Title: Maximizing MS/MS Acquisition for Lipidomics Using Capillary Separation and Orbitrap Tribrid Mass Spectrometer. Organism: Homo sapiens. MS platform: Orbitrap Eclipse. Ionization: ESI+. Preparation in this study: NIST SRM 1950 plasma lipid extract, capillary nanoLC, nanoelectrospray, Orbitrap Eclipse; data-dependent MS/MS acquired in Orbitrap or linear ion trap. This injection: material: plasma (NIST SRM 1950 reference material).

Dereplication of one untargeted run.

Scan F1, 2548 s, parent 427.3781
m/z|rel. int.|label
57.070|0.054|C4H9+
71.085|0.140|C5H11+
81.070|0.039|
121.101|0.108|C9H13+
122.104|0.053|
139.111|0.272|C9H15O+
140.115|0.122|
167.107|0.030|
203.128|1.000|C10H19O4+
204.131|0.614|
Annotation: C26H51O4+; most likely C26H50O4 as [M+H]+. No structure assigned.
Structure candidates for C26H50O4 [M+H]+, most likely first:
  bis (2ethylhexyl) sebacate, CCCCC(CC)COC(=O)CCCCCCCCC(=O)OCC(CC)CCCC: 0.30
  Dioctyl sebacate, CCCCCCCCOC(=O)CCCCCCCCC(=O)OCCCCCCCC: 0.18
  bis(6-methylheptyl) decanedioate, CC(C)CCCCCOC(=O)CCCCCCCCC(=O)OCCCCCC(C)C: 0.05
  bis(2-ethylhexyl) 2-ethyloctanedioate, CCCCC(CC)COC(=O)CCCCCC(CC)C(=O)OCC(CC)CCCC: 0.04
  other: 0.43

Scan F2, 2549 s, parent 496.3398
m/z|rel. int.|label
86.096|0.032|
104.107|0.706|C5H14NO+
130.855|0.021|
184.073|1.000|C5H15NO4P+
379.998|0.023|
384.148|0.042|
440.209|0.034|
478.331|0.054|
483.202|0.022|
496.341|0.096|C24H51NO7P+ precursor
Annotation: Lipid: LPC 16:0 (C24H50NO7P, [M+H]+).

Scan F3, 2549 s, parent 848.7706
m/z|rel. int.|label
81.069|0.198|C6H9+
95.085|0.247|C7H11+
549.487|0.252|C35H65O4+
550.491|0.540|
551.503|0.319|C35H67O4+
552.506|0.502|
575.502|0.434|C37H67O4+
576.506|1.000|
577.519|0.193|C37H69O4+
578.522|0.448|
Annotation: [M+NH4]+ of TG 50:2, C53H98O6 (rule-based lipid annotation).

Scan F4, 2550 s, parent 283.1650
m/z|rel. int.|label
55.018|0.125|C3H3O+
57.070|0.021|
69.070|0.023|
88.075|0.546|C4H10NO+
142.086|1.000|C7H12NO2+
Annotation: Tentative composition C14H23N2O4+.

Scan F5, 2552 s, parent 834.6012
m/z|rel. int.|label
86.096|0.051|C5H12N+
125.000|0.028|
184.073|1.000|C5H15NO4P+
289.717|0.021|
535.475|0.029|
546.700|0.023|
563.505|0.048|
651.532|0.022|
834.597|0.031|C48H85NO8P+ precursor
Annotation: [M+H]+ of PC 40:6, C48H84NO8P (rule-based lipid annotation).

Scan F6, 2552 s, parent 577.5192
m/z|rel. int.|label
69.070|0.177|C5H9+
71.085|0.165|C5H11+
81.070|0.322|C6H9+
83.085|0.302|C6H11+
85.101|0.173|C6H13+
95.085|0.539|C7H11+
97.101|0.183|C7H13+
109.101|0.275|C8H13+
265.252|0.211|C18H33O+
577.518|1.000|C37H69O4+ precursor
Annotation: The ion is C37H69O4+.

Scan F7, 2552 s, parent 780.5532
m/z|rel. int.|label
86.096|0.138|C5H12N+
125.000|0.038|
146.982|0.320|C2H5NaO4P+
184.073|1.000|
551.241|0.037|
575.505|0.135|C40H65NO+•
597.486|0.361|
721.481|0.126|
746.147|0.042|
780.547|0.075|C42H80NNaO8P+ precursor
Annotation: The ion is C42H80NNaO8P+. Likely class: Glycerophospholipids.

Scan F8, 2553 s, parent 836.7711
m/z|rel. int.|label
81.070|0.075|C6H9+
95.086|0.069|C7H11+
184.073|1.000|
185.077|0.060|
537.489|0.354|
549.488|0.110|C35H65O4+
563.507|0.337|
565.524|0.098|
577.521|0.208|
591.536|0.064|
Annotation: Lipid: TG 49:1 (C52H98O6, [M+NH4]+).

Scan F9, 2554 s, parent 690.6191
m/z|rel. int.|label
95.085|0.065|C7H11+
109.101|0.061|C8H13+
135.117|0.112|C10H15+
147.117|0.090|C11H15+
161.132|0.137|C12H17+
175.148|0.071|C13H19+
184.074|0.065|
215.179|0.063|C16H23+
243.212|0.064|
369.352|1.000|
Annotation: cholesteryl ester; CE 20:4; C47H76O2; [M+NH4]+.

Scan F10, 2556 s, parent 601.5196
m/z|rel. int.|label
67.054|0.264|C5H7+
81.070|0.502|C6H9+
83.085|0.214|C6H11+
95.085|0.583|C7H11+
97.101|0.219|C7H13+
109.101|0.331|C8H13+
121.101|0.301|C9H13+
123.116|0.212|C9H15+
135.116|0.241|C10H15+
601.518|1.000|C39H69O4+ precursor
Annotation: The ion is C39H69O4+. Likely class: Glycerolipids.

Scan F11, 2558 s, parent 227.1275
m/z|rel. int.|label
55.018|0.105|C3H3O+
55.054|1.000|C4H7+
57.070|0.025|
69.070|0.026|
73.028|0.255|C3H5O2+
83.085|0.462|C6H11+
95.085|0.042|C7H11+
100.112|0.063|
Annotation: C12H19O4+; most likely C12H18O4 as [M+H]+. No structure assigned.
Structure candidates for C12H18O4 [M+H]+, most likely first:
  1,6-Bis(acryloyloxy)hexane, C=CC(=O)OCCCCCCOC(=O)C=C: 0.49
  (3-methyl-5-prop-2-enoyloxypentyl) prop-2-enoate, C=CC(=O)OCCC(C)CCOC(=O)C=C: 0.07
  2-prop-2-enoyloxyhexyl prop-2-enoate, C=CC(=O)OCC(CCCC)OC(=O)C=C: 0.04
  5-prop-2-enoyloxyhexyl prop-2-enoate, C=CC(=O)OCCCCC(C)OC(=O)C=C: 0.04
  other: 0.36

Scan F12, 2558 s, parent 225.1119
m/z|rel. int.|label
55.018|1.000|C3H3O+
57.070|0.052|C4H9+
68.997|0.032|
79.054|0.124|C6H7+
81.070|0.355|C6H9+
95.049|0.038|
95.085|0.037|
105.033|0.453|C7H5O+
109.101|0.028|
147.044|0.044|C9H7O2+
Annotation: The ion is C12H17O4+.

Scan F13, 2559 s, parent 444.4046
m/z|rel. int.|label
57.070|0.046|C4H9+
71.086|0.125|C5H11+
121.101|0.071|C9H13+
139.112|0.184|C9H15O+
149.096|0.022|
185.117|0.534|C10H17O3+
203.128|1.000|C10H19O4+
315.253|0.024|
Annotation: The ion is C26H54NO4+.

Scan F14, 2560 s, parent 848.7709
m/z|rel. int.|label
81.069|0.195|C6H9+
95.085|0.269|C7H11+
549.487|0.284|C35H65O4+
550.490|0.556|
551.504|0.239|C35H67O4+
552.507|0.470|
575.502|0.454|C37H67O4+
576.505|1.000|
577.518|0.227|C37H69O4+
578.522|0.405|
Annotation: Lipid: TG 50:2 (C53H98O6, [M+NH4]+).

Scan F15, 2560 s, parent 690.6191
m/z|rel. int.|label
121.101|0.064|C9H13+
135.117|0.109|C10H15+
147.116|0.141|C11H15+
149.132|0.065|C11H17+
161.132|0.227|C12H17+
215.179|0.078|C16H23+
369.352|1.000|
370.352|0.087|
382.781|0.081|
550.968|0.109|
Annotation: CE 20:4, C47H76O2, [M+NH4]+; cholesteryl ester by its class-specific fragments. Double-bond position and branching are not determined.

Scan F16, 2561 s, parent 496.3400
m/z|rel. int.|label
86.096|0.067|C5H12N+
104.107|0.666|C5H14NO+
184.073|1.000|C5H15NO4P+
384.142|0.036|
424.466|0.027|
435.535|0.028|
440.208|0.076|
468.898|0.031|
478.327|0.035|
496.343|0.110|C24H51NO7P+ precursor
Annotation: Lipid: LPC 16:0 (C24H50NO7P, [M+H]+).

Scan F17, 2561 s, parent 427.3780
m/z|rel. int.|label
57.070|0.066|C4H9+
71.085|0.139|C5H11+
72.089|0.030|
81.070|0.031|
121.101|0.115|C9H13+
122.104|0.034|
139.111|0.233|C9H15O+
140.115|0.111|
203.128|1.000|C10H19O4+
204.131|0.660|
Annotation: C26H51O4+; most likely C26H50O4 as [M+H]+. No structure assigned. Likely class: Fatty Acyls.
Structure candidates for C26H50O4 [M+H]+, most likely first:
  bis (2ethylhexyl) sebacate, CCCCC(CC)COC(=O)CCCCCCCCC(=O)OCC(CC)CCCC: 0.30
  Dioctyl sebacate, CCCCCCCCOC(=O)CCCCCCCCC(=O)OCCCCCCCC: 0.18
  bis(6-methylheptyl) decanedioate, CC(C)CCCCCOC(=O)CCCCCCCCC(=O)OCCCCCC(C)C: 0.05
  bis(2-ethylhexyl) 2-ethyloctanedioate, CCCCC(CC)COC(=O)CCCCCC(CC)C(=O)OCC(CC)CCCC: 0.04
  other: 0.43

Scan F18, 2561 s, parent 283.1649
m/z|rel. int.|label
55.018|0.135|C3H3O+
57.070|0.023|
88.075|0.530|C4H10NO+
142.086|1.000|C7H12NO2+
Annotation: Tentative composition C14H23N2O4+.

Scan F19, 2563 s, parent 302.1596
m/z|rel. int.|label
55.018|0.070|C3H3O+
85.064|0.035|
95.085|0.034|
99.044|1.000|C5H7O2+
102.091|0.046|
109.030|0.044|
141.090|0.040|C8H13O2+
213.112|0.066|C11H17O4+
263.863|0.032|
Annotation: C14H24NO6+; most likely C14H20O6 as [M+NH4]+. No structure assigned.

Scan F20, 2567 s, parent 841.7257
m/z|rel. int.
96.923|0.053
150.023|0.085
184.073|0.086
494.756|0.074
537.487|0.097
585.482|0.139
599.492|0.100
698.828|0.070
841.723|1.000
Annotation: No confident match or formula.

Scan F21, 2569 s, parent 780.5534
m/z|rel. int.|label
86.096|0.154|C5H12N+
146.981|0.373|C2H5NaO4P+
184.073|1.000|
483.285|0.041|
575.504|0.131|
597.486|0.384|C39H65O4+
616.902|0.041|
625.885|0.041|
721.480|0.120|
780.552|0.092|C42H80NNaO8P+ precursor
Annotation: The ion is C42H80NNaO8P+.

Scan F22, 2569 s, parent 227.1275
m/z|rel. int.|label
55.018|0.116|C3H3O+
55.054|1.000|C4H7+
57.070|0.032|
69.070|0.040|C5H9+
73.028|0.224|C3H5O2+
81.070|0.027|
83.085|0.544|C6H11+
100.112|0.091|
120.055|0.020|
Annotation: C12H19O4+; most likely C12H18O4 as [M+H]+. No structure assigned.
Structure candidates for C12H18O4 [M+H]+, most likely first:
  1,6-Bis(acryloyloxy)hexane, C=CC(=O)OCCCCCCOC(=O)C=C: 0.49
  (3-methyl-5-prop-2-enoyloxypentyl) prop-2-enoate, C=CC(=O)OCCC(C)CCOC(=O)C=C: 0.07
  2-prop-2-enoyloxyhexyl prop-2-enoate, C=CC(=O)OCC(CCCC)OC(=O)C=C: 0.04
  5-prop-2-enoyloxyhexyl prop-2-enoate, C=CC(=O)OCCCCC(C)OC(=O)C=C: 0.04
  other: 0.36

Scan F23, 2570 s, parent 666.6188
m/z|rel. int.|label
95.086|0.044|C7H11+
109.101|0.054|C8H13+
135.117|0.087|C10H15+
147.117|0.136|C11H15+
149.132|0.050|C11H17+
161.132|0.136|C12H17+
175.148|0.064|C13H19+
189.163|0.046|C14H21+
243.210|0.069|C18H27+
369.351|1.000|C27H45+
Annotation: Level 3: CE 18:2 | C45H76O2 | [M+NH4]+.

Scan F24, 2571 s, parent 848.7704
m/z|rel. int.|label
81.069|0.188|C6H9+
95.085|0.212|C7H11+
549.487|0.319|C35H65O4+
550.491|0.563|
551.501|0.220|C35H67O4+
552.507|0.457|
575.502|0.512|C37H67O4+
576.505|1.000|
577.517|0.165|C37H69O4+
578.523|0.430|
Annotation: triacylglycerol; TG 50:2; C53H98O6; [M+NH4]+.

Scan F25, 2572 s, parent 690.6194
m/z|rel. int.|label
95.085|0.063|C7H11+
109.101|0.076|C8H13+
121.101|0.070|C9H13+
135.116|0.095|C10H15+
147.116|0.165|C11H15+
161.132|0.142|C12H17+
175.147|0.087|C13H19+
184.074|0.067|
203.179|0.079|C15H23+
369.352|1.000|C27H45+
Annotation: CE 20:4, C47H76O2, [M+NH4]+; cholesteryl ester by its class-specific fragments.

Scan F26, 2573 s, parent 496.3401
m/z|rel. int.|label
86.096|0.049|C5H12N+
104.107|0.744|C5H14NO+
141.897|0.035|
184.073|1.000|C5H15NO4P+
280.340|0.040|
356.730|0.055|
440.207|0.051|
478.333|0.055|
496.338|0.086|C24H51NO7P+ precursor
Annotation: Level 3: LPC 16:0 | C24H50NO7P | [M+H]+.

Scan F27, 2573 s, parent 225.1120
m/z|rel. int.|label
55.018|1.000|C3H3O+
57.070|0.026|
79.054|0.143|C6H7+
81.070|0.371|C6H9+
99.080|0.036|
105.033|0.364|C7H5O+
147.044|0.041|C9H7O2+
Annotation: The ion is C12H17O4+.

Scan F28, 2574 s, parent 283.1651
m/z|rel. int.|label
55.018|0.140|C3H3O+
88.075|0.541|C4H10NO+
142.086|1.000|C7H12NO2+
Annotation: Tentative composition C14H23N2O4+.

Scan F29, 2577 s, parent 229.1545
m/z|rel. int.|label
55.054|0.063|C4H7+
69.070|0.158|C5H9+
83.086|0.024|
88.076|0.042|C4H10NO+
95.086|0.027|
97.065|0.023|
100.075|1.000|C5H10NO+
114.091|0.097|C6H12NO+
115.075|0.062|C6H11O2+
229.155|0.068|C11H21N2O3+ precursor
Annotation: Tentative composition C11H21N2O3+.

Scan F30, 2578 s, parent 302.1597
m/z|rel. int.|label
55.018|0.092|C3H3O+
99.044|1.000|C5H7O2+
102.091|0.087|
105.034|0.066|
123.116|0.076|C9H15+
213.111|0.107|C11H17O4+
Annotation: The ion is C14H24NO6+.

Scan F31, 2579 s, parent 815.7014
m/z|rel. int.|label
86.096|0.050|C5H12N+
115.105|0.029|
134.977|0.035|
184.073|1.000|C5H15NO4P+
185.076|0.122|
311.061|0.039|
312.068|0.042|
329.004|0.036|
Annotation: [M+H]+ of SM 42:1;O2, C47H95N2O6P (rule-based lipid annotation).

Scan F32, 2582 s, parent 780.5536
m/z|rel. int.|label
86.096|0.131|C5H12N+
133.906|0.033|
146.981|0.478|C2H5NaO4P+
150.025|0.046|
184.073|1.000|
217.078|0.034|
575.502|0.126|C37H67O4+
597.485|0.431|
721.476|0.101|C39H71NaO8P+
780.553|0.093|C42H80NNaO8P+ precursor
Annotation: The ion is C42H80NNaO8P+.

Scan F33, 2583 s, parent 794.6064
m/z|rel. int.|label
184.073|1.000|C5H15NO4P+
247.916|0.052|
515.667|0.055|
549.491|0.058|
572.666|0.051|
Annotation: Lipid: PC O-38:5 (C46H84NO7P, [M+H]+).

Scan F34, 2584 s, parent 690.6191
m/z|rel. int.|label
81.070|0.071|C6H9+
109.101|0.086|C8H13+
135.116|0.101|C10H15+
147.116|0.169|C11H15+
161.131|0.135|C12H17+
184.073|0.125|
203.180|0.077|C15H23+
233.226|0.071|C17H29+
369.351|1.000|C27H45+
369.401|0.107|
Annotation: cholesteryl ester; CE 20:4; C47H76O2; [M+NH4]+.

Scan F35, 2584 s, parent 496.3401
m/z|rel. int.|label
72.961|0.029|
86.096|0.042|C5H12N+
104.107|0.664|C5H14NO+
184.073|1.000|C5H15NO4P+
239.206|0.034|
268.896|0.027|
384.144|0.051|
440.205|0.047|
478.326|0.045|
496.344|0.106|C24H51NO7P+ precursor
Annotation: LPC 16:0, C24H50NO7P, [M+H]+; lysophosphatidylcholine by its class-specific fragments.

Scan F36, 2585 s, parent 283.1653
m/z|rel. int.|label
55.018|0.133|C3H3O+
88.075|0.550|C4H10NO+
142.086|1.000|C7H12NO2+
Annotation: Tentative composition C14H23N2O4+.

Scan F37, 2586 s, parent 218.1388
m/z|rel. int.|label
45.033|0.136|C2H5O+
55.054|0.097|C4H7+
83.049|0.078|C5H7O+
84.052|0.055|
100.075|1.000|C5H10NO+
101.060|0.068|C5H9O2+
111.044|0.103|C6H7O2+
112.047|0.195|
155.069|0.066|C8H11O3+
156.073|0.209|
Annotation: The ion is C10H20NO4+.

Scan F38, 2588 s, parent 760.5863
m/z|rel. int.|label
86.096|0.030|
184.073|1.000|C5H15NO4P+
185.076|0.238|
186.078|0.091|
538.698|0.020|
Annotation: Fragments are those of a phosphatidylcholine. Mass fits PC 34:1, C42H82NO8P, as [M+H]+.
